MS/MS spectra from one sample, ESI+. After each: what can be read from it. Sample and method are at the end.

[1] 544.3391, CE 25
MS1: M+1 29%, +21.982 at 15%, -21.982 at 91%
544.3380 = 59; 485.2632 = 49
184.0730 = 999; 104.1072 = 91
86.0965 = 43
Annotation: LPC 20:4, C28H50NO7P, [M+H]+; lysophosphatidylcholine by its class-specific fragments. Observed at 320 s.
Peak formulas, by exact mass: 544.3380: precursor; 184.0730: C5H15NO4P+; 104.1072: C5H14NO+; 86.0965: C5H12N+

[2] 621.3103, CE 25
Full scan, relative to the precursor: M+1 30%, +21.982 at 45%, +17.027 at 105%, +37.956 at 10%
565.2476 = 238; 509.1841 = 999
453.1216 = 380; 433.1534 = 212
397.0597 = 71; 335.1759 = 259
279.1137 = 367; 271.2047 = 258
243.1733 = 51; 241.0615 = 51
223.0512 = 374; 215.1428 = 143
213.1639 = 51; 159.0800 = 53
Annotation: Ion C33H51O7P2+, likely [M+H]+ of C33H50O7P2; structure open. Likely class: Benzene and substituted derivatives. Observed at 314 s.
Peak formulas, by exact mass: 565.2476: C29H43O7P2+ loss of C4H8; 509.1841: C25H35O7P2+; 453.1216: C21H27O7P2+; 433.1534: C19H31O7P2+; 397.0597: C17H19O7P2+; 335.1759: C12H33O6P2+; 279.1137: C8H25O6P2+; 215.1428: C15H19O+; 213.1639: C16H21+; 159.0800: C11H11O+
Ranked candidates for C33H50O7P2 [M+H]+: CC(C)(C)c1ccc(OP2OCC3(CO2)COP(=O)(Oc2ccc(C(C)(C)C)cc2C(C)(C)C)OC3)c(C(C)(C)C)c1: 30%; CC(C)(C)c1ccc(OP2(=O)OCC3(CO2)COP(=O)(c2ccc(C(C)(C)C)cc2C(C)(C)C)OC3)c(C(C)(C)C)c1 (in silico): 4%; other: 66%

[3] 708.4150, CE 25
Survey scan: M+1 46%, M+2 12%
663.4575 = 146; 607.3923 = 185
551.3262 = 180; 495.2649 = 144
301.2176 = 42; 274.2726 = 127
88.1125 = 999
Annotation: Best formula C40H50FN9O2 as [M+H]+; not identified further. Observed at 327 s.
Peak formulas, by exact mass: 607.3923: C38H48FN6+; 301.2176: C20H29O2+; 274.2726: C12H32N7+; 88.1125: C5H14N+

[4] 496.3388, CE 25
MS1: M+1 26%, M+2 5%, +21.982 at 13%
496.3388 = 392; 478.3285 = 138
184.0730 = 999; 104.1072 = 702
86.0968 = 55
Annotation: [M+H]+ of LPC 16:0, C24H50NO7P (rule-based lipid annotation). Branching and the place of the chain on the backbone are not determined. Observed at 320 s.
Peak formulas, by exact mass: 496.3388: precursor; 478.3285: C24H49NO6P+ loss of H2O; 184.0730: C5H15NO4P+; 104.1072: C5H14NO+; 86.0968: C5H12N+

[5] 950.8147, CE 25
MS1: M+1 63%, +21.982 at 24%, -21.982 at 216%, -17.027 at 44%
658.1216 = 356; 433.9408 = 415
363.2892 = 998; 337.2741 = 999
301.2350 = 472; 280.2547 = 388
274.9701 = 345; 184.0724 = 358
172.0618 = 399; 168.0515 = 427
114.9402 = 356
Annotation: Not annotated. Observed at 325 s.

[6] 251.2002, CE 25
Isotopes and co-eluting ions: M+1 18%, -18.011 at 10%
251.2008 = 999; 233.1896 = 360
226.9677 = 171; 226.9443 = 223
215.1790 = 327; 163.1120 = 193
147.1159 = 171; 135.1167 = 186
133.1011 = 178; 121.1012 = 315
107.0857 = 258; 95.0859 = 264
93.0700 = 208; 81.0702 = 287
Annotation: Composition C16H27O2+; not identified further. Observed at 318 s.
Peak formulas, by exact mass: 251.2008: precursor; 233.1896: C16H25O+ loss of H2O; 215.1790: C16H23+ loss of 2 H2O; 163.1120: C11H15O+ loss of C5H12O; 135.1167: C10H15+; 133.1011: C10H13+; 121.1012: C9H13+; 107.0857: C8H11+; 95.0859: C7H11+; 93.0700: C7H9+; 81.0702: C6H9+

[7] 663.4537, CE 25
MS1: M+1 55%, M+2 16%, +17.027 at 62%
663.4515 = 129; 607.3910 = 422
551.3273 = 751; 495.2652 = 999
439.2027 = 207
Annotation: Level 2: Tris(2,4-di-tert-butylphenyl)phosphate | C42H63O4P | [M+H]+ | CC(C)(C)c1ccc(OP(=O)(Oc2ccc(C(C)(C)C)cc2C(C)(C)C)Oc2ccc(C(C)(C)C)cc2C(C)(C)C)c(C(C)(C)C)c1. Compound class: Organic acids and derivatives > Organic phosphoric acids and derivatives. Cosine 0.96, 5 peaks. Observed at 314 s.
Peak formulas, by exact mass: 663.4515: precursor; 607.3910: C38H56O4P+ loss of C4H8; 551.3273: C34H48O4P+; 495.2652: C30H40O4P+; 439.2027: C26H32O4P+

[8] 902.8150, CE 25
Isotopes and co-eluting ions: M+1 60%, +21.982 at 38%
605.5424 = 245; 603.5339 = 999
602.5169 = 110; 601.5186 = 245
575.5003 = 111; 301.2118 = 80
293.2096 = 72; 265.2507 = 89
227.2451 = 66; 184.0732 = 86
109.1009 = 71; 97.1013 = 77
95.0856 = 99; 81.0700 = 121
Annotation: triacylglycerol; TG 54:3; C57H104O6; [M+NH4]+. Sum composition; the individual chains are not resolved. Observed at 324 s.
Peak formulas, by exact mass: 603.5339: C39H71O4+; 602.5169: C38H68NO4+; 601.5186: C39H69O4+; 109.1009: C8H13+; 97.1013: C7H13+; 95.0856: C7H11+; 81.0700: C6H9+

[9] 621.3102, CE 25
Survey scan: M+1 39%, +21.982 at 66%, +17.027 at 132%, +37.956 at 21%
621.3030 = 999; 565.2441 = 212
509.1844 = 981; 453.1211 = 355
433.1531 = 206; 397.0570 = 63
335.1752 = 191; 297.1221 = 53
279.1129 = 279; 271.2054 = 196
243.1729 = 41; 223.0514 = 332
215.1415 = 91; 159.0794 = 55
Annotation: Unknown. Observed at 321 s.

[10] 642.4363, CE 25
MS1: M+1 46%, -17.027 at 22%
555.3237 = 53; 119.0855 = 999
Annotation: Not annotated. Observed at 327 s.

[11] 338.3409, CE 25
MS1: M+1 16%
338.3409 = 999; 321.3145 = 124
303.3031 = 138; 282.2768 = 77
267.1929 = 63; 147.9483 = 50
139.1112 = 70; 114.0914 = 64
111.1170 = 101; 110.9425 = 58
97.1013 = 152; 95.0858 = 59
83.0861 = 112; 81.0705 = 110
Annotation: [M+H]+ of FA 22:1 amide, C22H43NO. Observed at 316 s.
Peak formulas, by exact mass: 338.3409: precursor; 321.3145: C22H41O+ loss of NH3; 139.1112: C9H15O+; 114.0914: C6H12NO+; 111.1170: C8H15+; 97.1013: C7H13+; 95.0858: C7H11+; 83.0861: C6H11+; 81.0705: C6H9+

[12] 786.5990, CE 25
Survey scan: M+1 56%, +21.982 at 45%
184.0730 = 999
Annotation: Level 3: PC 36:2 | C44H84NO8P | [M+H]+. Sum composition; the individual chains are not resolved. Observed at 324 s.
Peak formulas, by exact mass: 184.0730: C5H15NO4P+

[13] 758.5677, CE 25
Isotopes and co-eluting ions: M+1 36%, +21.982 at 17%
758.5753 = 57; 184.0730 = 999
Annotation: [M+H]+ of PC 34:2, C42H80NO8P (rule-based lipid annotation). Sum composition; the individual chains are not resolved. Observed at 319 s.
Peak formulas, by exact mass: 758.5753: precursor; 184.0730: C5H15NO4P+

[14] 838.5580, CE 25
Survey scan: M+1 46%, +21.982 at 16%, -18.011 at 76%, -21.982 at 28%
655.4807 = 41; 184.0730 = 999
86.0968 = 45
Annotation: Composition C46H81NO10P+; not identified further. Likely class: Glycerophospholipids. Observed at 325 s.
Peak formulas, by exact mass: 184.0730: C5H15NO4P+; 86.0968: C5H12N+

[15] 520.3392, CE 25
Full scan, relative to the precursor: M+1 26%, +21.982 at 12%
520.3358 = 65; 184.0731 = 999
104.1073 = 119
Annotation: Level 3: LPC 18:2 | C26H50NO7P | [M+H]+. Observed at 316 s.
Peak formulas, by exact mass: 520.3358: precursor; 184.0731: C5H15NO4P+; 104.1073: C5H14NO+

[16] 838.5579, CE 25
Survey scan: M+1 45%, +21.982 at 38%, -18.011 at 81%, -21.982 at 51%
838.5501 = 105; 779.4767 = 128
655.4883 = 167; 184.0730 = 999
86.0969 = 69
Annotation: Composition C46H81NO10P+; not identified further. Likely class: Glycerophospholipids. Observed at 315 s.
Peak formulas, by exact mass: 655.4883: C41H68O4P+; 184.0730: C5H15NO4P+; 86.0969: C5H12N+

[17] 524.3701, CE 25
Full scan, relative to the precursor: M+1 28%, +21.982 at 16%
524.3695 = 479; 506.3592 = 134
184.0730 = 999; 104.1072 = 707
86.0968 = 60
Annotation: LPC 18:0, C26H54NO7P, [M+H]+; lysophosphatidylcholine by its class-specific fragments. Branching and the place of the chain on the backbone are not determined. Observed at 320 s.
Peak formulas, by exact mass: 524.3695: precursor; 506.3592: C26H53NO6P+ loss of H2O; 184.0730: C5H15NO4P+; 104.1072: C5H14NO+; 86.0968: C5H12N+

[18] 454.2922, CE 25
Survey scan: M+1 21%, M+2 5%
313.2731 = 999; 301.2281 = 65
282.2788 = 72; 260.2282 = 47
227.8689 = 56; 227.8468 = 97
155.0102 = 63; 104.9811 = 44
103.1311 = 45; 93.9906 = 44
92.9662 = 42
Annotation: Lipid: LPE 16:0 (C21H44NO7P, [M+H]+). Observed at 322 s.
Peak formulas, by exact mass: 313.2731: C19H37O3+; 282.2788: C18H36NO+; 155.0102: C3H8O5P+

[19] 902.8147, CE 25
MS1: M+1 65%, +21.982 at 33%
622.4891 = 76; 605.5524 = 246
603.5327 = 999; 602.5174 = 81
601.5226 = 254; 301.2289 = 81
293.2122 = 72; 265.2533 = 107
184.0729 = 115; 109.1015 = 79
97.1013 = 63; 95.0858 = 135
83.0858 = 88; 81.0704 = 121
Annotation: [M+NH4]+ of TG 54:3, C57H104O6 (rule-based lipid annotation). Observed at 317 s.
Peak formulas, by exact mass: 605.5524: C39H73O4+; 602.5174: C38H68NO4+; 601.5226: C39H69O4+; 293.2122: C18H29O3+; 265.2533: C18H33O+; 109.1015: C8H13+; 97.1013: C7H13+; 95.0858: C7H11+; 83.0858: C6H11+; 81.0704: C6H9+

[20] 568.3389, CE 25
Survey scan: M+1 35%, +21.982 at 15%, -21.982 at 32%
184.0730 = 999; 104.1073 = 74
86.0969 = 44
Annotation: [M+H]+ of LPC 22:6, C30H50NO7P (rule-based lipid annotation). Double-bond position and branching are not determined. Observed at 322 s.
Peak formulas, by exact mass: 184.0730: C5H15NO4P+; 104.1073: C5H14NO+; 86.0969: C5H12N+

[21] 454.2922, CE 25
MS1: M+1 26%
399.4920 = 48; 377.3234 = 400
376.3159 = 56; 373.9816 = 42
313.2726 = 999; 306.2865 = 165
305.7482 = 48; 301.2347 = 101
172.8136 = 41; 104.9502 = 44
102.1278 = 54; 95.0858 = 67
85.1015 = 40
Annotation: [M+H]+ of LPE 16:0, C21H44NO7P (rule-based lipid annotation). Observed at 314 s.
Peak formulas, by exact mass: 102.1278: C6H16N+; 95.0858: C7H11+; 85.1015: C6H13+

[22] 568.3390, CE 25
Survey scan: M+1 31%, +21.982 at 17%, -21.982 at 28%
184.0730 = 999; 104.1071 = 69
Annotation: [M+H]+ of LPC 22:6, C30H50NO7P (rule-based lipid annotation). Observed at 315 s.
Peak formulas, by exact mass: 184.0730: C5H15NO4P+; 104.1071: C5H14NO+

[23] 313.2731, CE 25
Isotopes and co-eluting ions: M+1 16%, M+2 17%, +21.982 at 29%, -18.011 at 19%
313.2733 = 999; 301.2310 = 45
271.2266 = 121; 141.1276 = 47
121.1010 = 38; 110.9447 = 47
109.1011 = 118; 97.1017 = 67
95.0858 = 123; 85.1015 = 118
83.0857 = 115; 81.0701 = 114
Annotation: Composition C19H37O3+; not identified further. Likely class: Glycerolipids. Possibly formed in the source. Observed at 321 s.
Peak formulas, by exact mass: 313.2733: precursor; 271.2266: C16H31O3+ loss of C3H6; 141.1276: C9H17O+; 121.1010: C9H13+; 109.1011: C8H13+; 97.1017: C7H13+; 95.0858: C7H11+; 85.1015: C6H13+; 83.0857: C6H11+; 81.0701: C6H9+

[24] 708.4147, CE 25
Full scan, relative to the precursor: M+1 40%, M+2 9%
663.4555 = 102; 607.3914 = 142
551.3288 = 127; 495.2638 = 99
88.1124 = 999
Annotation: No confident match or formula. Observed at 319 s.

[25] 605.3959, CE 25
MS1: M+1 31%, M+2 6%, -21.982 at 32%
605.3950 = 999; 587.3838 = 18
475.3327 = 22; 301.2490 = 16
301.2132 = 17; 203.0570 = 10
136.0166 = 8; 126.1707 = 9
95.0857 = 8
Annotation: Not annotated. Observed at 322 s.

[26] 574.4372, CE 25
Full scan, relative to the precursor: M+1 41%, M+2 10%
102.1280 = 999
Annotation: Unknown. Observed at 319 s.

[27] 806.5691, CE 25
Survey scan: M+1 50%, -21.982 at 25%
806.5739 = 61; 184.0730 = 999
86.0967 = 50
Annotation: [M+H]+ of PC 38:6, C46H80NO8P (rule-based lipid annotation). Observed at 317 s.
Peak formulas, by exact mass: 806.5739: precursor; 184.0730: C5H15NO4P+; 86.0967: C5H12N+

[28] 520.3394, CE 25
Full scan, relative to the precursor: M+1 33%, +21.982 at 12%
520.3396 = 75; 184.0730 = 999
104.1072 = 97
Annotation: Level 3: LPC 18:2 | C26H50NO7P | [M+H]+. Double-bond position and branching are not determined. Observed at 323 s.
Peak formulas, by exact mass: 520.3396: precursor; 184.0730: C5H15NO4P+; 104.1072: C5H14NO+

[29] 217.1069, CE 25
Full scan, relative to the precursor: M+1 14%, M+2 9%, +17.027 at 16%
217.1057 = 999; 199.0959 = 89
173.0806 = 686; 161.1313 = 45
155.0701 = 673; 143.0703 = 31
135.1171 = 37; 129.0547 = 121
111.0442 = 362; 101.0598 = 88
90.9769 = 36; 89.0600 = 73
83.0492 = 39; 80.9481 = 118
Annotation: Unassigned. Observed at 324 s.

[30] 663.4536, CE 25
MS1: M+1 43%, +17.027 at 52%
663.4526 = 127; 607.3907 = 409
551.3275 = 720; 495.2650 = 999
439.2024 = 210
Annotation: Tris(2,4-di-tert-butylphenyl)phosphate, C42H63O4P, [M+H]+, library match (level 2). SMILES CC(C)(C)c1ccc(OP(=O)(Oc2ccc(C(C)(C)C)cc2C(C)(C)C)Oc2ccc(C(C)(C)C)cc2C(C)(C)C)c(C(C)(C)C)c1. Belongs to Organic acids and derivatives > Organic phosphoric acids and derivatives. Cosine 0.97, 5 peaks. Observed at 322 s.
Peak formulas, by exact mass: 663.4526: precursor; 607.3907: C38H56O4P+ loss of C4H8; 551.3275: C34H48O4P+; 495.2650: C30H40O4P+; 439.2024: C26H32O4P+

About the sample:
Source: Mus musculus
Instrument: Thermo Q Exactive Plus Orbitrap
Run details: material: liver; treatment: 24 h fasting, no NAC; method: positive mode, reversed phase C18; genotype: wild type; chromatography: Reversed phase; ACQUITY UPLC CSH C18 (100 x 2.1mm,1.7um)
Dataset: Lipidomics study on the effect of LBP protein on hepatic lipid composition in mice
